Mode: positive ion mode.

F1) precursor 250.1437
83.050	2	C5H7O+
84.045	5	C4H6NO+
85.029	3	C4H5O2+
95.050	2	C6H7O+
98.061	5	C5H8NO+
99.045	2	C5H7O2+
110.060	3	C6H8NO+
111.045	8	C6H7O2+
112.076	2	C6H10NO+
113.060	4	C6H9O2+
125.024	3	C6H5O3+
126.055	14	C6H8NO2+
128.071	3	C6H10NO2+
138.055	8	C7H8NO2+
140.070	8	C7H10NO2+
141.055	5	C7H9O3+
150.056	3	C8H8NO2+
158.082	3	C7H12NO3+ (C7H8 lost)
162.091	3	C10H12NO+ (C4H8O2 lost)
168.066	3	C8H10NO3+ (C6H10 lost)
169.051	2
172.097	3	C8H14NO3+ (C6H6 lost)
182.082	5	C9H12NO3+ (C5H8 lost)
188.106	2
190.087	4	C11H12NO2+ (C3H8O lost)
190.123	4	C12H16NO+ (C2H4O2 lost)
200.092	6
204.102	7	C12H14NO2+ (C2H6O lost)
206.081	2	C11H12NO3+ (C3H8 lost)
206.118	5	C12H16NO2+ (C2H4O lost)
218.102	9
232.061	2
232.097	9
232.117	6
232.138	5
250.144	100	C14H20NO3+ (precursor)
Annotation: Composition C14H20NO3+; not identified further. (p = 1.00). Eluted at 1.2 min.

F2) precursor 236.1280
84.045	1	C4H6NO+
86.060	1	C4H8NO+
97.029	1	C5H5O2+
98.060	1	C5H8NO+
101.060	1	C5H9O2+
110.060	1	C6H8NO+
111.044	2	C6H7O2+
114.056	1	C5H8NO2+
126.055	4	C6H8NO2+
126.091	1	C7H12NO+
128.071	1	C6H10NO2+
138.055	3	C7H8NO2+ (C6H10O lost)
141.055	2	C7H9O3+ (C6H9N lost)
144.065	1
148.075	2	C9H10NO+ (C4H8O2 lost)
162.092	3	C10H12NO+ (C3H6O2 lost)
164.107	1	C10H14NO+ (C3H4O2 lost)
165.066	1
168.066	2	C8H10NO3+ (C5H8 lost)
172.097	1	C8H14NO3+ (C5H4 lost)
172.111	1
174.090	1
176.107	3	C11H14NO+ (C2H4O2 lost)
178.086	1
186.076	2
190.087	4	C11H12NO2+ (C2H6O lost)
190.123	3	C12H16NO+ (CH2O2 lost)
191.082	1
192.102	2	C11H14NO2+ (C2H4O lost)
194.081	2	C10H12NO3+ (C3H6 lost)
201.076	2
208.024	1
218.080	6
218.117	8	C13H16NO2+ (H2O lost)
218.153	2
236.128	100	C13H18NO3+ (precursor)
Annotation: Composition C13H18NO3+; not identified further. (p = 0.99). Eluted at 1.2 min.

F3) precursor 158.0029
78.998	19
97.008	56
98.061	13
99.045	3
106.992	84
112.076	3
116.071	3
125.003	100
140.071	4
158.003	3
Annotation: Unknown. Eluted at 1.3 min.

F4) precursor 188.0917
82.066	8	C5H8N+
83.050	19	C5H7O+
84.045	49	C4H6NO+
85.029	3
86.061	10	C4H8NO+
96.045	6	C5H6NO+ (C3H8O3 lost)
98.061	6	C5H8NO+ (C3H6O3 lost)
99.045	2
100.076	4
110.060	13	C6H8NO+ (C2H6O3 lost)
111.044	43	C6H7O2+ (C2H7NO2 lost)
114.055	14	C5H8NO2+ (C3H6O2 lost)
124.076	2
126.055	33	C6H8NO2+ (C2H6O2 lost)
128.071	100	C6H10NO2+ (C2H4O2 lost)
129.055	4
142.086	2
146.081	23	C6H12NO3+ (C2H2O lost)
152.071	7	C8H10NO2+ (2 H2O lost)
156.065	11	C7H10NO3+ (CH4O lost)
170.081	25	C8H12NO3+ (H2O lost)
188.092	12	C8H14NO4+ (precursor)
Annotation: Composition C8H14NO4+; not identified further. Class: Organooxygen compounds. May be an in-source fragment. (p = 1.00). Eluted at 1.4 min.

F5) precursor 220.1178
82.066	8	C5H8N+
83.050	19	C5H7O+
84.045	21	C4H6NO+
86.061	6	C4H8NO+
88.076	6	C4H10NO+
90.056	2
96.045	3
98.060	7	C5H8NO+
99.044	2
100.076	5	C5H10NO+
110.060	15	C6H8NO+
111.044	51	C6H7O2+
112.076	3
114.055	4
116.070	2
124.076	3
126.055	32	C6H8NO2+ (C3H10O3 lost)
128.071	87	C6H10NO2+ (C3H8O3 lost)
132.102	4	C6H14NO2+ (C3H4O3 lost)
142.086	3
152.071	13	C8H10NO2+ (CH8O3 lost)
170.081	100	C8H12NO3+ (CH6O2 lost)
174.091	2
188.092	16	C8H14NO4+ (CH4O lost)
188.128	2
192.101	3
202.123	4
Annotation: Ion C9H18NO5+, likely [M+H]+ of C9H17NO5; structure open. Class: Organooxygen compounds. (p = 0.98). Eluted at 1.5 min.

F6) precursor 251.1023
105.070	2	C8H9+
107.086	3	C8H11+
119.085	2	C9H11+
121.101	2	C9H13+
123.081	2	C8H11O+
128.070	2	C6H10NO2+
131.086	3	C10H11+
132.066	2	C5H10NO3+
133.101	2
135.081	2	C9H11O+
145.101	3
147.081	2	C10H11O+
156.065	2	C7H10NO3+ (C5H5NO lost)
159.081	2	C11H11O+ (CH4N2O3 lost)
159.117	2
161.107	13	C10H13N2+ (C2H2O4 lost)
163.075	3	C10H11O2+ (C2H4N2O2 lost)
174.077	4	C7H12NO4+ (C5H3N lost)
177.092	2	C11H13O2+ (CH2N2O2 lost)
187.112	2
188.092	2
189.066	2	C10H9N2O2+ (C2H6O2 lost)
189.102	9	C11H13N2O+ (CH2O3 lost)
190.086	2	C11H12NO2+ (CH3NO2 lost)
191.107	3
205.099	2
205.121	2
206.082	2	C11H12NO3+ (CH3NO lost)
206.118	2
207.113	4	C11H15N2O2+ (CO2 lost)
223.107	2
233.093	16	C12H13N2O3+ (H2O lost)
233.132	7
234.076	3
234.113	2
251.103	100	C12H15N2O4+ (precursor)
Annotation: Composition C12H15N2O4+; not identified further. (p = 0.99). Eluted at 1.5 min.

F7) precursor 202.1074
75.045	50	C3H7O2+
82.066	15	C5H8N+
83.050	35	C5H7O+
84.045	96	C4H6NO+
85.029	17	C4H5O2+
86.061	25	C4H8NO+
95.061	7
96.045	10	C5H6NO+
96.081	7	C6H10N+
97.065	22	C6H9O+
98.061	99	C5H8NO+
99.044	43	C5H7O2+
100.076	18	C5H10NO+
110.060	32	C6H8NO+ (C3H8O3 lost)
111.044	34	C6H7O2+ (C3H9NO2 lost)
111.056	8
112.076	13	C6H10NO+ (C3H6O3 lost)
113.060	7	C6H9O2+ (C3H7NO2 lost)
114.055	10	C5H8NO2+ (C4H8O2 lost)
114.092	6	C6H12NO+ (C3H4O3 lost)
124.076	25	C7H10NO+ (C2H6O3 lost)
125.060	37	C7H9O2+ (C2H7NO2 lost)
126.055	40	C6H8NO2+ (C3H8O2 lost)
128.071	29	C6H10NO2+ (C3H6O2 lost)
136.087	8
138.092	7	C8H12NO+ (CH2O2 + H2O lost)
140.071	100	C7H10NO2+ (C2H6O2 lost)
142.050	12	C6H8NO3+ (C3H8O lost)
142.086	54	C7H12NO2+ (C2H4O2 lost)
143.071	11	C7H11O3+ (C2H5NO lost)
152.071	21	C8H10NO2+ (CH6O2 lost)
166.087	10	C9H12NO2+ (2 H2O lost)
170.081	17	C8H12NO3+ (CH4O lost)
184.060	9
184.097	27	C9H14NO3+ (H2O lost)
202.108	86	C9H16NO4+ (precursor)
Annotation: Composition C9H16NO4+; not identified further. (p = 1.00). Eluted at 1.5 min.

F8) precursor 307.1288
83.049	2	C5H7O+
111.045	2	C6H7O2+
123.081	2	C8H11O+
131.086	2	C10H11+
133.101	2
143.086	2	C11H11+
145.101	2
151.076	2	C9H11O2+
157.101	2
159.080	2	C11H11O+
161.097	2	C11H13O+
173.097	2	C12H13O+
173.133	2	C13H17+
187.111	2
190.087	2	C11H12NO2+
191.107	2	C12H15O2+
201.127	2	C14H17O+
215.107	2	C14H15O2+ (CH4N2O3 lost)
217.100	2
218.118	2	C13H16NO2+ (C2H3NO3 lost)
243.139	2
244.097	2	C14H14NO3+ (CH5NO2 lost)
245.129	4	C14H17N2O2+ (CH2O3 lost)
246.114	2	C14H16NO3+ (CH3NO2 lost)
261.087	4
261.123	6
261.149	2
262.108	3	C14H16NO4+ (CH3NO lost)
263.140	3	C14H19N2O3+ (CO2 lost)
271.107	3
279.134	2
289.082	5
289.118	21	C15H17N2O4+ (H2O lost)
289.150	3
290.105	2
307.130	100	C15H19N2O5+ (precursor)
Annotation: Composition C15H19N2O5+; not identified further. (p = 1.00). Eluted at 1.7 min.

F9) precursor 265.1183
105.071	3	C8H9+
110.060	4	C6H8NO+
111.044	2	C6H7O2+
119.086	3	C9H11+
123.081	2	C8H11O+
131.086	4	C10H11+
145.101	3
147.081	2	C10H11O+
159.081	4	C11H11O+
162.092	3	C10H12NO+
163.076	3	C10H11O2+
170.082	7	C8H12NO3+ (C5H5NO lost)
173.096	3	C12H13O+ (CH4N2O3 lost)
173.132	2
176.107	2	C11H14NO+ (C2H3NO3 lost)
177.091	3	C11H13O2+ (C2H4N2O2 lost)
177.103	3	C10H13N2O+ (C3H4O3 lost)
188.092	2	C8H14NO4+ (C5H3N lost)
191.107	2	C12H15O2+ (CH2N2O2 lost)
201.128	2
203.119	2	C12H15N2O+ (CH2O3 lost)
204.103	3	C12H14NO2+ (CH3NO2 lost)
205.100	2
205.122	2
219.115	4
219.139	3
220.098	4	C12H14NO3+ (CH3NO lost)
221.129	4	C12H17N2O2+ (CO2 lost)
229.098	3	C13H13N2O2+ (2 H2O lost)
237.124	3	C12H17N2O3+ (CO lost)
247.072	4
247.109	23	C13H15N2O3+ (H2O lost)
247.144	4
248.093	5	C13H14NO4+ (NH3 lost)
248.129	3
265.120	100	C13H17N2O4+ (precursor)
Annotation: Composition C13H17N2O4+; not identified further. (p = 0.97). Eluted at 1.8 min.

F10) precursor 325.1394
110.060	6	C6H8NO+
119.086	5	C9H11+
121.065	4	C8H9O+
124.076	4	C7H10NO+
131.085	5	C10H11+
136.076	5	C8H10NO+
140.071	5	C7H10NO2+
145.101	5
152.071	5	C8H10NO2+
159.081	6	C11H11O+
168.066	5	C8H10NO3+
173.096	4	C12H13O+
175.075	5	C11H11O2+
191.071	4	C11H11O3+
199.075	5	C13H11O2+
201.092	5	C13H13O2+
215.070	5	C13H11O3+
216.103	5	C13H14NO2+
220.097	4	C12H14NO3+
222.077	4	C11H12NO4+
233.082	6	C13H13O4+ (C2H8N2O2 lost)
261.123	8
262.107	9
263.139	4
265.117	5
279.097	8
279.134	12	C14H19N2O4+ (CH2O2 lost)
280.120	7	C14H18NO5+ (CH3NO lost)
289.081	5
289.117	14
290.104	7	C15H16NO5+ (H2O + NH3 lost)
307.092	21
307.129	42	C15H19N2O5+ (H2O lost)
308.077	6
308.115	15
325.140	100	C15H21N2O6+ (precursor)
Annotation: Composition C15H21N2O6+; not identified further. (p = 0.99). Eluted at 1.8 min.

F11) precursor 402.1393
111.044	14	C6H7O2+
175.075	12
185.097	14	C13H13O+
187.076	17	C12H11O2+
189.092	15	C12H13O2+
203.070	11	C12H11O3+
213.092	16	C14H13O2+
215.106	11	C14H15O2+
217.086	14	C13H13O3+
229.086	14	C14H13O3+
231.101	24
233.081	12	C13H13O4+
243.066	12	C14H11O4+
243.102	12	C15H15O3+
247.097	18	C14H15O4+
257.081	20	C15H13O4+
259.097	15	C15H15O4+
261.076	17	C14H13O5+
275.092	35	C15H15O5+
285.076	19	C16H13O5+
285.113	12
293.103	21	C15H17O6+
303.087	56	C16H15O6+ (CH9NO4 lost)
303.123	20
307.082	14	C15H15O7+ (C2H9NO3 lost)
321.097	69	C16H17O7+ (CH7NO3 lost)
331.082	26	C17H15O7+ (H9NO3 lost)
331.118	19
339.071	11	C15H15O9+ (C2H9NO lost)
339.108	53	C16H19O8+ (CH5NO2 lost)
349.092	78	C17H17O8+ (2 H2O + NH3 lost)
349.129	30
367.066	11
367.103	100	C17H19O9+ (H2O + NH3 lost)
367.140	23
385.111	50
Annotation: Ion C17H24NO10+, likely [M+NH4]+ of C17H20O10; structure open. (p = 0.94). Eluted at 1.9 min.

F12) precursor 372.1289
85.029	23	C4H5O2+
99.045	15	C5H7O2+
111.045	17	C6H7O2+
149.096	11	C10H13O+
161.096	12	C11H13O+
173.096	16	C12H13O+
175.075	13	C11H11O2+
199.075	15	C13H11O2+
201.092	18	C13H13O2+
203.071	12	C12H11O3+
203.106	12	C13H15O2+
217.088	18
219.102	13	C13H15O3+
227.071	12	C14H11O3+
229.087	12	C14H13O3+
245.082	21	C14H13O4+
247.098	18	C14H15O4+
263.093	21	C14H15O5+
273.076	23	C15H13O5+ (CH9NO4 lost)
273.113	22
291.087	50	C15H15O6+ (CH7NO3 lost)
301.072	13	C16H13O6+ (H9NO3 lost)
301.108	18
308.080	12
308.114	15	C15H18NO6+ (CH2O2 + H2O lost)
309.097	38	C15H17O7+ (CH5NO2 lost)
319.082	51	C16H15O7+ (2 H2O + NH3 lost)
319.118	30
336.108	24
337.052	13
337.093	100	C16H17O8+ (H2O + NH3 lost)
337.130	30
354.117	31
354.157	11
355.101	52
355.143	17
Annotation: Composition C16H22NO9+; not identified further. (p = 1.00). Eluted at 1.9 min.

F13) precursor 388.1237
187.076	12	C12H11O2+
189.091	18	C12H13O2+
201.091	14	C13H13O2+
205.086	18	C12H13O3+
215.071	15	C13H11O3+
215.106	12
217.086	25	C13H13O3+
219.066	17	C12H11O4+
221.081	14	C12H13O4+
229.087	17	C14H13O3+
233.081	14	C13H13O4+
243.065	14	C14H11O4+
243.102	21	C15H15O3+
245.081	17	C14H13O4+
245.118	13	C15H17O3+
247.061	12	C13H11O5+
261.076	31
261.111	24
263.092	14	C14H15O5+
271.096	21
279.087	27	C14H15O6+
289.071	29	C15H13O6+ (CH9NO4 lost)
289.107	35
307.082	47	C15H15O7+ (CH7NO3 lost)
307.118	28
317.065	21
317.102	26
325.092	49	C15H17O8+ (CH5NO2 lost)
325.128	19
335.076	44
335.113	70
335.150	12
353.087	100	C16H17O9+ (H2O + NH3 lost)
353.124	68
371.094	50
371.135	17
Annotation: Ion C16H22NO10+, likely [M+NH4]+ of C16H18O10; structure open. (p = 0.93). Eluted at 2.0 min.

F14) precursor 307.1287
83.050	2	C5H7O+
95.050	2	C6H7O+
109.065	2	C7H9O+
110.061	2	C6H8NO+
111.045	2	C6H7O2+
122.060	4	C7H8NO+
124.076	3	C7H10NO+
140.071	3	C7H10NO2+
143.086	2	C11H11+
145.102	3
147.080	2	C10H11O+
157.101	3
159.117	2	C12H15+
173.096	4
186.077	3	C8H12NO4+
187.112	3	C13H15O+
215.107	2	C14H15O2+ (CH4N2O3 lost)
216.103	2	C13H14NO2+ (C2H5NO3 lost)
218.117	2
219.114	2	C12H15N2O2+ (C3H4O3 lost)
243.113	4	C14H15N2O2+ (CH2O2 + H2O lost)
244.098	2	C14H14NO3+ (CH5NO2 lost)
245.129	7	C14H17N2O2+ (CH2O3 lost)
247.110	2
261.122	7
262.107	4	C14H16NO4+ (CH3NO lost)
263.139	6	C14H19N2O3+ (CO2 lost)
271.106	3
272.092	2	C15H14NO4+ (H2O + NH3 lost)
275.102	2
279.134	2	C14H19N2O4+ (CO lost)
289.082	3
289.119	24	C15H17N2O4+ (H2O lost)
289.153	4
290.102	4
307.130	100	C15H19N2O5+ (precursor)
Annotation: Composition C15H19N2O5+; not identified further. (p = 1.00). Eluted at 2.1 min.

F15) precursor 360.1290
86.097	38
135.080	13	C9H11O+
149.060	12	C9H9O2+
161.096	13	C11H13O+
163.076	14	C10H11O2+
173.096	13	C12H13O+
185.165	34
189.091	22	C12H13O2+
191.070	13	C11H11O3+
205.085	21
207.102	13	C12H15O3+
213.160	12
215.071	17	C13H11O3+
215.107	14	C14H15O2+
217.086	22	C13H13O3+
219.066	12	C12H11O4+
219.102	13	C13H15O3+
233.081	30	C13H13O4+
243.065	12
243.102	13
251.092	30	C13H15O5+
261.076	38	C14H13O5+ (CH9NO4 lost)
261.111	23
263.092	12	C14H15O5+ (CH7NO4 lost)
279.086	75	C14H15O6+ (CH7NO3 lost)
279.122	25
289.071	25	C15H13O6+ (H9NO3 lost)
289.107	26
297.097	54	C14H17O7+ (CH5NO2 lost)
307.081	54	C15H15O7+ (2 H2O + NH3 lost)
307.118	46
325.092	100	C15H17O8+ (H2O + NH3 lost)
325.128	39
342.146	16
343.098	49
343.136	16
Annotation: Composition C15H22NO9+; not identified further. (p = 0.99). Eluted at 2.2 min.

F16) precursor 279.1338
83.050	2	C5H7O+
95.050	2	C6H7O+
105.070	2	C8H9+
111.044	3	C6H7O2+
119.086	2	C9H11+
124.076	2	C7H10NO+
128.071	2	C6H10NO2+
135.081	2	C9H11O+
143.086	2	C11H11+
145.101	3
147.080	2	C10H11O+
149.024	4	C8H5O3+
159.080	2	C11H11O+
159.117	2	C12H15+
170.082	3	C8H12NO3+
173.096	4	C12H13O+
187.112	2	C13H15O+ (CH4N2O3 lost)
188.107	3	C12H14NO+ (C2H5NO3 lost)
190.123	2	C12H16NO+ (C2H3NO3 lost)
202.107	2	C9H16NO4+ (C5H3N lost)
216.102	7	C13H14NO2+ (CH5NO2 lost)
217.097	2	C12H13N2O2+ (C2H6O2 lost)
217.134	2	C13H17N2O+ (CH2O3 lost)
218.118	2	C13H16NO2+ (CH3NO2 lost)
233.092	2	C12H13N2O3+ (C2H6O lost)
233.131	6
234.112	5
235.145	2	C13H19N2O2+ (CO2 lost)
243.113	2
244.097	3	C14H14NO3+ (H2O + NH3 lost)
247.109	2	C13H15N2O3+ (CH4O lost)
251.103	2	C12H15N2O4+ (C2H4 lost)
261.087	7
261.123	20	C14H17N2O3+ (H2O lost)
262.107	10
279.135	100	C14H19N2O4+ (precursor)
Annotation: Composition C14H19N2O4+; not identified further. (p = 0.91). Eluted at 2.3 min.

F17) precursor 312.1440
80.050	9	C5H6N+
95.086	11	C7H11+
119.086	8	C9H11+
126.055	7	C6H8NO2+
133.101	8
147.081	7	C10H11O+
152.070	6	C8H10NO2+
160.075	6
161.096	7	C11H13O+
165.091	7	C10H13O2+
172.061	6	C7H10NO4+
175.112	22	C12H15O+
193.122	12	C12H17O2+
202.123	9	C13H16NO+
203.106	34	C13H15O2+
204.101	6
206.081	7	C11H12NO3+
220.098	10	C12H14NO3+ (C3H8O3 lost)
220.133	10	C13H18NO2+ (C2H4O4 lost)
221.116	6
222.113	5	C12H16NO3+ (C3H6O3 lost)
230.118	9	C14H16NO2+ (CH6O4 lost)
232.097	5	C13H14NO3+ (C2H8O3 lost)
234.112	6
248.091	12
248.128	16
250.107	6	C13H16NO4+ (C2H6O2 lost)
252.124	5	C13H18NO4+ (C2H4O2 lost)
266.103	14	C13H16NO5+ (C2H6O lost)
266.139	28	C14H20NO4+ (CH2O2 lost)
276.088	9
276.124	6	C15H18NO4+ (2 H2O lost)
294.098	25
294.134	27	C15H20NO5+ (H2O lost)
295.128	15
312.145	100	C15H22NO6+ (precursor)
Annotation: Ion C15H22NO6+, likely [M+H]+ of C15H21NO6; structure open. (p = 0.93). Eluted at 2.3 min.
Chance of each structure for C15H21NO6 [M+H]+: Domoic acid, CC(=CC=CC(C)C(=O)O)C1CNC(C(=O)O)C1CC(=O)O 0.10; none of these 0.90

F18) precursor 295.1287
86.097	6	C5H12N+
119.086	4	C9H11+
120.081	5	C8H10N+
124.076	6	C7H10NO+
133.101	3
147.080	5	C10H11O+
159.081	4	C11H11O+
161.096	7	C11H13O+
166.087	4	C9H12NO2+
175.076	4	C11H11O2+
179.057	9
180.040	11
188.107	4	C12H14NO+
189.090	5
203.068	4
203.107	4	C13H15O2+ (CH4N2O3 lost)
204.103	4	C12H14NO2+ (C2H5NO3 lost)
206.116	5
231.113	7
232.097	7
233.092	4	C12H13N2O3+ (C2H6O2 lost)
233.130	5	C13H17N2O2+ (CH2O3 lost)
234.112	5
235.061	4	C12H11O5+ (C2H8N2 lost)
235.108	4	C12H15N2O3+ (C2H4O2 lost)
249.076	4	C13H13O5+ (CH6N2 lost)
249.123	15	C13H17N2O3+ (CH2O2 lost)
250.106	5
251.103	3	C12H15N2O4+ (C2H4O lost)
259.106	6
260.091	6
277.080	5
277.118	39	C14H17N2O4+ (H2O lost)
277.152	5
278.103	10	C14H16NO5+ (NH3 lost)
295.130	100	C14H19N2O5+ (precursor)
Annotation: Composition C14H19N2O5+; not identified further. (p = 1.00). Eluted at 2.3 min.

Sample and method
Instrument: Q Exactive
Preparation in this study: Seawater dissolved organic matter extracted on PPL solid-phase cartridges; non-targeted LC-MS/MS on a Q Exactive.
Sample: run type: pooled QC
Study: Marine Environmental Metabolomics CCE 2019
